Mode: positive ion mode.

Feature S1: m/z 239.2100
(239.211,999) [C14H27N2O+ precursor]; (182.154,370) [C11H20NO+]; (222.185,145) [C14H24NO+]; (196.169,129) [C12H22NO+]; (221.201,93) [C14H25N2+]; (124.112,76) [C8H14N+]; (138.127,67) [C9H16N+]; (164.143,64) [C11H18N+]; (139.111,56) [C9H15O+]; (98.096,46) [C6H12N+]
ID: The ion is C14H27N2O+. Observed at 2844 s.

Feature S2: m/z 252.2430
(140.143,999) [C9H18N+]; (153.138,478) [C9H17N2+]; (252.243,219) [C15H30N3+ precursor]; (195.185,207) [C12H23N2+]; (180.174,134) [C12H22N+]; (138.127,106) [C9H16N+]; (98.096,70) [C6H12N+]; (155.154,70) [C9H19N2+]; (210.148,23)
ID: C15H30N3+; most likely C15H29N3 as [M+H]+. No structure assigned. Observed at 2852 s.

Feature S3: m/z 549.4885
(549.486,999) [C35H65O4+ precursor]; (95.085,422) [C7H11+]; (121.101,286) [C9H13+]; (109.101,285) [C8H13+]; (135.116,213) [C10H15+]; (123.116,204) [C9H15+]; (97.101,195) [C7H13+]; (237.221,148) [C16H29O+]; (111.116,111) [C8H15+]; (137.132,104) [C10H17+]
ID: C35H65O4+; most likely C35H66O5 as [M+H-H2O]+. No structure assigned. Observed at 2853 s.

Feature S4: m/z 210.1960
(153.138,999) [C9H17N2+]; (138.127,273) [C9H16N+]; (98.096,170) [C6H12N+]; (210.194,108) [C12H24N3+ precursor]; (193.170,98) [C12H21N2+]; (113.107,86) [C6H13N2+]; (96.081,74) [C6H10N+]; (192.138,66); (164.107,64); (148.112,63)
ID: C12H24N3+; most likely C12H23N3 as [M+H]+. No structure assigned. Observed at 2867 s.

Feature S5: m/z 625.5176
(625.515,999) [C41H69O4+ precursor]; (339.289,840) [C21H39O3+]; (95.085,767) [C7H11+]; (93.070,484) [C7H9+]; (121.101,470) [C9H13+]; (109.101,395) [C8H13+]; (107.085,395) [C8H11+]; (91.054,332) [C7H7+]; (135.116,322) [C10H15+]; (119.085,292) [C9H11+]
ID: C41H69O4+; most likely C41H70O5 as [M+H-H2O]+. No structure assigned. Class: Glycerolipids. Observed at 2895 s.

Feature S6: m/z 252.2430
(140.143,999) [C9H18N+]; (153.138,464) [C9H17N2+]; (195.185,223) [C12H23N2+]; (252.243,91) [C15H30N3+ precursor]; (180.174,88) [C12H22N+]; (138.127,84) [C9H16N+]; (98.096,79) [C6H12N+]; (155.154,56) [C9H19N2+]; (96.081,27); (210.149,20)
ID: C15H30N3+; most likely C15H29N3 as [M+H]+. No structure assigned. Observed at 2925 s.

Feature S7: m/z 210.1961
(153.138,999) [C9H17N2+]; (138.127,340) [C9H16N+]; (210.194,174) [C12H24N3+ precursor]; (98.096,173) [C6H12N+]; (113.107,111) [C6H13N2+]; (193.170,85) [C12H21N2+]; (164.107,55); (148.112,52); (149.120,51); (192.137,45)
ID: C12H24N3+; most likely C12H23N3 as [M+H]+. No structure assigned. Observed at 2927 s.

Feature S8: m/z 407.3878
(113.060,999) [C6H9O2+]; (123.117,809) [C9H15+]; (109.101,774) [C8H13+]; (137.132,677) [C10H17+]; (151.148,604) [C11H19+]; (95.085,498) [C7H11+]; (155.106,460) [C9H15O2+]; (137.096,370) [C9H13O+]; (123.080,336) [C8H11O+]; (127.075,313) [C7H11O2+]
ID: The ion is C27H51O2+. Observed at 2933 s.

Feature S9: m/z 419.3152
(149.023,999) [C8H5O3+]; (109.100,76) [C8H13+]; (123.117,56) [C9H15+]; (401.376,41); (121.101,39); (106.886,36); (117.069,31); (360.838,29); (95.085,28); (111.117,27)
ID: C26H43O4+; most likely C26H42O4 as [M+H]+. No structure assigned. Class: Benzene and substituted derivatives. Observed at 2936 s.
Candidates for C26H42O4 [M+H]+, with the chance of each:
- Diisononyl phthalate, CC(C)CCCCCCOC(=O)c1ccccc1C(=O)OCCCCCCC(C)C, p=30%
- Octyl decyl phthalate, CCCCCCCCCCOC(=O)c1ccccc1C(=O)OCCCCCCCC, p=3%
- Dinonyl phthalate, CCCCCCCCCOC(=O)c1ccccc1C(=O)OCCCCCCCCC, p=3%
- not listed, p=64%

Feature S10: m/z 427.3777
(203.127,999) [C10H19O4+]; (185.117,971) [C10H17O3+]; (139.111,723) [C9H15O+]; (121.101,287) [C9H13+]; (149.096,62) [C10H13O+]; (167.106,52) [C10H15O2+]; (157.122,42) [C9H17O2+]; (111.117,40); (95.086,36); (97.065,35)
ID: C26H51O4+; most likely C26H50O4 as [M+H]+. No structure assigned. Class: Fatty Acyls. Observed at 2961 s.
Candidates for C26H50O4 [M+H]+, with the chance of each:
- bis (2ethylhexyl) sebacate, CCCCC(CC)COC(=O)CCCCCCCCC(=O)OCC(CC)CCCC, p=22%
- Dioctyl sebacate, CCCCCCCCOC(=O)CCCCCCCCC(=O)OCCCCCCCC, p=9%
- not listed, p=69%

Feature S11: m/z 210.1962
(153.138,999) [C9H17N2+]; (138.127,357) [C9H16N+]; (210.195,183) [C12H24N3+ precursor]; (98.096,145) [C6H12N+]; (113.107,109) [C6H13N2+]; (193.169,109) [C12H21N2+]; (192.138,53); (148.112,53); (164.106,49); (149.119,47)
ID: C12H24N3+; most likely C12H23N3 as [M+H]+. No structure assigned. Observed at 2988 s.

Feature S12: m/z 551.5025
(551.502,999) [C35H67O4+ precursor]; (95.085,422) [C7H11+]; (109.101,328) [C8H13+]; (239.236,265) [C16H31O+]; (123.116,177) [C9H15+]; (97.101,139) [C7H13+]; (137.132,85) [C10H17+]; (221.226,54) [C16H29+]; (111.117,50) [C8H15+]; (151.148,37) [C11H19+]
ID: The ion is C35H67O4+. Class: Glycerolipids. Observed at 3003 s.

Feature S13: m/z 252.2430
(140.143,999) [C9H18N+]; (153.138,454) [C9H17N2+]; (195.185,230) [C12H23N2+]; (180.174,88) [C12H22N+]; (98.096,81) [C6H12N+]; (138.127,79) [C9H16N+]; (252.244,70) [C15H30N3+ precursor]; (155.154,52) [C9H19N2+]; (96.081,29); (235.217,22)
ID: C15H30N3+; most likely C15H29N3 as [M+H]+. No structure assigned. Observed at 3006 s.

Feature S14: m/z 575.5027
(95.085,999) [C7H11+]; (109.101,527) [C8H13+]; (97.101,314) [C7H13+]; (119.085,310) [C9H11+]; (121.101,287) [C9H13+]; (93.070,284) [C7H9+]; (135.116,263) [C10H15+]; (133.101,260) [C10H13+]; (91.054,251) [C7H7+]; (123.116,242) [C9H15+]
ID: Best ion formula, uncertain: C37H67O4+. Observed at 3020 s.

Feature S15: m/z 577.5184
(577.518,999) [C37H69O4+ precursor]; (95.085,489) [C7H11+]; (109.101,340) [C8H13+]; (97.101,217) [C7H13+]; (265.252,200) [C18H33O+]; (123.117,163) [C9H15+]; (239.236,138) [C16H31O+]; (121.101,124) [C9H13+]; (135.117,115) [C10H15+]; (111.117,98) [C8H15+]
ID: The ion is C37H69O4+. Class: Glycerolipids. Observed at 3029 s.

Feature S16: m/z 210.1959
(153.138,999) [C9H17N2+]; (138.127,360) [C9H16N+]; (210.195,198) [C12H24N3+ precursor]; (98.096,175) [C6H12N+]; (113.107,126) [C6H13N2+]; (193.169,94) [C12H21N2+]; (148.112,55); (164.106,47); (192.138,46); (151.123,40) [C9H15N2+]
ID: C12H24N3+; most likely C12H23N3 as [M+H]+. No structure assigned. Observed at 3053 s.

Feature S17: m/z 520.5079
(264.268,999) [C18H34N+]; (282.279,201) [C18H36NO+]; (252.268,129) [C17H34N+]; (520.508,27) [C34H66NO2+ precursor]; (256.263,22)
ID: Cer 18:1;O2/16:0, C34H67NO3, [M+H-H2O]+; ceramide by its class-specific fragments. Observed at 3054 s.

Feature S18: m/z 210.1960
(153.138,999) [C9H17N2+]; (138.127,338) [C9H16N+]; (210.195,209) [C12H24N3+ precursor]; (98.096,173) [C6H12N+]; (113.107,110) [C6H13N2+]; (193.170,96) [C12H21N2+]; (148.112,49); (164.106,48); (149.120,41); (96.081,39)
ID: C12H24N3+; most likely C12H23N3 as [M+H]+. No structure assigned. Observed at 3115 s.

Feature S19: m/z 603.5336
(603.534,999) [C39H71O4+ precursor]; (95.085,552) [C7H11+]; (109.101,383) [C8H13+]; (97.101,267) [C7H13+]; (265.252,245) [C18H33O+]; (121.101,238) [C9H13+]; (135.117,214) [C10H15+]; (123.117,172) [C9H15+]; (149.132,117) [C11H17+]; (111.117,104) [C8H15+]
ID: The ion is C39H71O4+. Class: Glycerolipids. Observed at 3120 s.

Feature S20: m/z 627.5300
(95.085,999) [C7H11+]; (627.533,801) [C41H71O4+ precursor]; (93.070,761) [C7H9+]; (109.101,500) [C8H13+]; (121.101,440) [C9H13+]; (107.085,426) [C8H11+]; (91.054,367) [C7H7+]; (105.070,304) [C8H9+]; (97.101,293) [C7H13+]; (177.163,264) [C13H21+]
ID: C41H71O4+; most likely C41H72O5 as [M+H-H2O]+. No structure assigned. Class: Glycerolipids. Observed at 3153 s.

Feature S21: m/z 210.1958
(153.138,999) [C9H17N2+]; (138.127,317) [C9H16N+]; (210.194,182) [C12H24N3+ precursor]; (98.096,169) [C6H12N+]; (113.107,107) [C6H13N2+]; (193.169,98) [C12H21N2+]; (192.138,80); (148.112,73); (149.119,57); (164.107,52)
ID: C12H24N3+; most likely C12H23N3 as [M+H]+. No structure assigned. Observed at 3187 s.

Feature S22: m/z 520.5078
(264.268,999) [C18H34N+]; (282.279,203) [C18H36NO+]; (252.268,122) [C17H34N+]; (520.507,28) [C34H66NO2+ precursor]; (256.263,22)
ID: Fragments are those of a ceramide. Mass fits Cer 18:1;O2/16:0, C34H67NO3, as [M+H-H2O]+. Double-bond positions are not determined. Observed at 3221 s.

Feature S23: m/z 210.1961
(153.138,999) [C9H17N2+]; (138.127,389) [C9H16N+]; (210.195,204) [C12H24N3+ precursor]; (98.096,167) [C6H12N+]; (113.107,144) [C6H13N2+]; (193.169,101) [C12H21N2+]; (164.107,58); (148.112,58); (192.138,55); (151.123,41) [C9H15N2+]
ID: C12H24N3+; most likely C12H23N3 as [M+H]+. No structure assigned. Observed at 3266 s.

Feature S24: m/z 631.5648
(631.565,999) [C41H75O4+ precursor]; (95.085,577) [C7H11+]; (109.101,395) [C8H13+]; (123.117,196) [C9H15+]; (97.101,195) [C7H13+]; (291.268,131) [C20H35O+]; (121.101,119) [C9H13+]; (137.132,89) [C10H17+]; (135.116,87) [C10H15+]; (111.117,85) [C8H15+]
ID: Best ion formula, uncertain: C41H75O4+. Observed at 3283 s.

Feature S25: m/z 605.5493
(605.549,999) [C39H73O4+ precursor]; (95.085,436) [C7H11+]; (109.101,311) [C8H13+]; (97.101,248) [C7H13+]; (265.252,208) [C18H33O+]; (121.101,166) [C9H13+]; (135.116,165) [C10H15+]; (111.117,146) [C8H15+]; (123.117,136) [C9H15+]; (149.132,88) [C11H17+]
ID: C39H73O4+; most likely C39H74O5 as [M+H-H2O]+. No structure assigned. Class: Glycerolipids. Observed at 3305 s.

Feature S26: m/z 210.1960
(153.138,999) [C9H17N2+]; (138.127,374) [C9H16N+]; (98.096,176) [C6H12N+]; (210.194,170) [C12H24N3+ precursor]; (113.107,109) [C6H13N2+]; (193.169,97) [C12H21N2+]; (192.138,55); (148.112,54); (149.119,43); (150.127,40)
ID: C12H24N3+; most likely C12H23N3 as [M+H]+. No structure assigned. Observed at 3329 s.

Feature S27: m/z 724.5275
(335.257,999) [C21H35O3+]; (390.276,357) [C20H41NO4P+]; (177.163,188) [C13H21+]; (243.210,185) [C18H27+]; (292.300,151) [C20H38N+]; (121.101,134) [C9H13+]; (93.070,126) [C7H9+]; (95.085,124) [C7H11+]; (129.054,105) [C6H9O3+]; (107.085,105) [C8H11+]
ID: The ion is C41H75NO7P+. Class: Glycerophospholipids. Observed at 3343 s.

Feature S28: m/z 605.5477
(95.085,999) [C7H11+]; (109.101,637) [C8H13+]; (97.101,450) [C7H13+]; (121.101,406) [C9H13+]; (135.116,357) [C10H15+]; (123.116,249) [C9H15+]; (111.117,218) [C8H15+]; (605.548,215) [C39H73O4+ precursor]; (149.132,161) [C11H17+]; (93.070,158) [C7H9+]
ID: The ion is C39H73O4+. Class: Glycerolipids. Observed at 3368 s.

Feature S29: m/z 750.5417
(361.273,999) [C23H37O3+]; (387.289,816) [C25H39O3+]; (390.276,403) [C20H41NO4P+]; (184.073,335) [C5H15NO4P+]; (119.085,200) [C9H11+]; (292.299,195) [C20H38N+]; (203.179,183) [C15H23+]; (95.085,167) [C7H11+]; (121.101,158) [C9H13+]; (93.070,157) [C7H9+]
ID: The ion is C43H77NO7P+. Class: Glycerophospholipids. Observed at 3390 s.

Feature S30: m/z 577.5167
(577.518,999) [C37H69O4+ precursor]; (95.085,927) [C7H11+]; (109.101,604) [C8H13+]; (97.101,391) [C7H13+]; (123.116,274) [C9H15+]; (265.252,271) [C18H33O+]; (135.116,237) [C10H15+]; (121.101,231) [C9H13+]; (239.236,165) [C16H31O+]; (111.117,160) [C8H15+]
ID: The ion is C37H69O4+. Class: Glycerolipids. Observed at 3403 s.

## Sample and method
Source: Homo sapiens
Instrument: LTQ Orbitrap Velos
Study design: Primary human airway epithelial cells were infected with icMERS-CoV or mock-infected and collected over a time course (0 to 48 h) for lipidomics. The design allows comparison of infected versus mock cells at matched time points.
Material: primary human airway epithelial cells
Time: 36 h
Extract: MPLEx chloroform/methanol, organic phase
Treatment: mock infection
Method: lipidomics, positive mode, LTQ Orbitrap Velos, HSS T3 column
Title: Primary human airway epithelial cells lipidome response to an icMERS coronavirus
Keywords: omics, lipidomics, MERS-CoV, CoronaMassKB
